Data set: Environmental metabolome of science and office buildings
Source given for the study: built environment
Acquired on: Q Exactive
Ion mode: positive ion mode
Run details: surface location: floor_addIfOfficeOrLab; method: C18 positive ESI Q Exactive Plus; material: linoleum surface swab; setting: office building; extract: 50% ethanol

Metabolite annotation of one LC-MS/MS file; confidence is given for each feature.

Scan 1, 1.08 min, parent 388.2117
118.086,100
185.080,49 = C9H13O4+
163.075,20 = C10H11O2+
87.044,14 = C4H7O2+
336.934,12
354.939,11
259.772,11
351.714,10
255.146,9
113.059,9 = C6H9O2+
51.981,8
Interpretation: Composition C22H30NO5+; not identified further. Estimated probability 0.97.

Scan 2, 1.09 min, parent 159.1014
97.065,100 = C6H9O+ (C2H6O2 lost)
141.091,94 = C8H13O2+ (H2O lost)
113.964,82
131.974,56
95.085,42 = C7H11+ (CH2O2 + H2O lost)
146.961,33
123.080,31 = C8H11O+ (2 H2O lost)
128.951,28
55.935,25
99.080,24 = C6H11O+ (C2H4O2 lost)
81.070,24 = C6H9+ (C2H6O3 lost)
153.956,20
90.948,18
135.945,17
Interpretation: Ion C8H15O3+, likely [M+H]+ of C8H14O3; structure open. Estimated probability 0.99.

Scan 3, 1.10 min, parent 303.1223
137.060,100 = C8H9O2+
113.060,55 = C6H9O2+
151.039,14 = C8H7O3+
138.063,5
123.044,5 = C7H7O2+
271.096,3
139.039,3
147.044,3
243.102,3
151.075,2
69.033,2
Interpretation: Ion C17H19O5+, likely [M+H]+ of C17H18O5; structure open. Estimated probability 0.95.

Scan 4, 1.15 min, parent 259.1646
114.091,100 = C6H12NO+
241.155,27 = C12H21N2O3+ (H2O lost)
224.128,10 = C12H18NO3+ (H2O + NH3 lost)
181.049,8
96.081,8 = C6H10N+
206.117,5 = C12H16NO2+ (2 H2O + NH3 lost)
213.969,5
195.958,5
217.959,5
190.952,4
131.118,4 = C6H15N2O+
194.943,4
172.942,4
101.060,3
Interpretation: Ion C12H23N2O4+, likely [M+H]+ of C12H22N2O4; structure open. Estimated probability 0.95.
Candidates for C12H22N2O4 [M+H]+, with the chance of each: NC(=O)CCCCCNC(=O)CCCCC(=O)O (in silico): 0.15; not listed: 0.85

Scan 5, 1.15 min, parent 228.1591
100.112,100
209.166,95
96.081,56
181.951,54
123.080,53 = C8H11O+
165.091,52 = C10H13O2+ (C2H9NO lost)
114.091,51
163.940,48
95.085,26 = C7H11+
109.101,26 = C8H13+
210.169,26
146.961,25
186.955,25
69.070,20 = C5H9+
Interpretation: Composition C12H22NO3+; not identified further. Estimated probability 0.99.

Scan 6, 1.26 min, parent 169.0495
141.054,100 = C7H9O3+ (CO lost)
169.049,92 = C8H9O4+ precursor
109.028,33 = C6H5O2+ (C2H4O2 lost)
123.080,20
126.031,14 = C6H6O3+•
151.075,12
109.065,12
146.961,9
95.085,8
111.044,8 = C6H7O2+ (C2H2O2 lost)
128.951,6
154.026,6
81.070,5 = C6H9+ (C2O4 lost)
81.033,5 = C5H5O+ (C3H4O3 lost)
Interpretation: Ion C8H9O4+, likely [M+H]+ of C8H8O4; structure open. Estimated probability 0.98.
Candidates for C8H8O4 [M+H]+, with the chance of each: 2,6-Dimethoxyquinone, COC1=CC(=O)C=C(OC)C1=O: 0.18; 2,5-Dimethoxy-1,4-benzoquinone, COC1=CC(=O)C(OC)=CC1=O: 0.14; 4,5-dimethoxycyclohexa-3,5-diene-1,2-dione, COC1=CC(=O)C(=O)C=C1OC: 0.05; 3,5-dimethoxycyclohexa-3,5-diene-1,2-dione, COC1=CC(=O)C(=O)C(OC)=C1: 0.04; not listed: 0.59

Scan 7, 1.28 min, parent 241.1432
241.141,100 = C13H21O4+ precursor
99.044,67 = C5H7O2+
223.095,65
114.091,59
195.122,48
181.085,47 = C10H13O3+ (C3H8O lost)
181.049,38
177.980,37
223.132,35 = C13H19O3+ (H2O lost)
95.085,35 = C7H11+
95.049,35 = C6H7O+
89.060,30 = C4H9O2+
183.102,27 = C10H15O3+ (C3H6O lost)
121.101,27 = C9H13+
Interpretation: Composition C13H21O4+; not identified further. Estimated probability 0.94.
Candidates for C13H20O4 [M+H]+, with the chance of each: 9-hydroxy-3-methyl-8-oxo-dodec-trans-6-en-4-olide, CCCC(O)C(=O)C=CCC1OC(=O)CC1C: 0.14; not listed: 0.86

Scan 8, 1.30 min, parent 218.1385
183.101,100 = C10H15O3+ (H2O + NH3 lost)
165.091,17 = C10H13O2+ (2 H2O + NH3 lost)
194.943,17
99.044,17 = C5H7O2+
176.971,11
155.106,9 = C9H15O2+ (CH5NO2 lost)
194.982,6
184.105,6
144.081,5
123.080,5 = C8H11O+ (C2H9NO3 lost)
127.075,4 = C7H11O2+ (C3H9NO2 lost)
137.096,4
141.091,4
113.060,3
Interpretation: Composition C10H20NO4+; not identified further. Estimated probability 1.00.

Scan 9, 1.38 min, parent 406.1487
303.086,100 = C16H15O6+
151.039,40 = C8H7O3+
104.071,29 = C4H10NO2+
304.089,12
123.044,11 = C7H7O2+
87.044,7 = C4H7O2+
139.039,7 = C7H7O3+
181.049,6 = C9H9O4+
165.054,6 = C9H9O3+
147.044,5 = C9H7O2+
193.049,4 = C10H9O4+
365.134,2
285.075,2
Interpretation: Ion C20H24NO8+, likely [M+H]+ of C20H23NO8; structure open. Estimated probability 0.95.
Candidates for C20H23NO8 [M+H]+, with the chance of each: O=C(O)CCCNCc1c(O)cc(O)c2c1OC(c1ccc(O)c(O)c1)C(O)C2 (in silico): 0.20; not listed: 0.80

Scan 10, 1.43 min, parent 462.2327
265.143,100 = C15H21O4+
247.133,27 = C15H19O3+
205.047,13
203.107,11 = C13H15O2+
266.147,9
135.081,8 = C9H11O+
193.086,8 = C11H13O3+
175.075,8 = C11H11O2+
137.060,7 = C8H9O2+
217.122,7 = C14H17O2+
187.112,6 = C13H15O+
185.080,6 = C9H13O4+
229.122,4
85.028,4
Interpretation: Ion C21H36NO10+, likely [M+NH4]+ of C21H32O10; structure open. Estimated probability 0.96.
Candidates for C21H32O10 [M+NH4]+, with the chance of each: dihydrophaseic acid 4-O-glucoside, CC(C=CC1(O)C2(C)COC1(C)CC(OC1OC(CO)C(O)C(O)C1O)C2)=CC(=O)O: 0.27; CC1C2(OC3OC(CO)C(O)C(O)C3O)CC34CC(=O)OC3(CC(O)C4C)C1(C)CO2: 0.05; not listed: 0.68

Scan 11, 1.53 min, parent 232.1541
179.107,100 = C11H15O2+ (2 H2O + NH3 lost)
197.117,52 = C11H17O3+ (H2O + NH3 lost)
114.091,49
137.059,30 = C8H9O2+ (C3H13NO2 lost)
105.033,29 = C7H5O+
191.068,28
167.951,28
174.127,25
208.955,22
118.050,17
161.096,17 = C11H13O+ (H9NO3 lost)
99.044,16 = C5H7O2+
81.070,9 = C6H9+
111.968,9
Interpretation: Composition C11H22NO4+; not identified further. Estimated probability 0.96.

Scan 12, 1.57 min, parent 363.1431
167.070,100 = C9H11O3+
299.998,12
123.044,9 = C7H7O2+
181.049,8 = C9H9O4+
168.074,5
193.049,5 = C10H9O4+
313.105,5
303.142,5
137.059,4
191.070,4
250.085,4
318.109,4
232.075,3
345.132,3
Interpretation: Ion C19H23O7+, likely [M+H]+ of C19H22O7; structure open. Estimated probability 0.97.
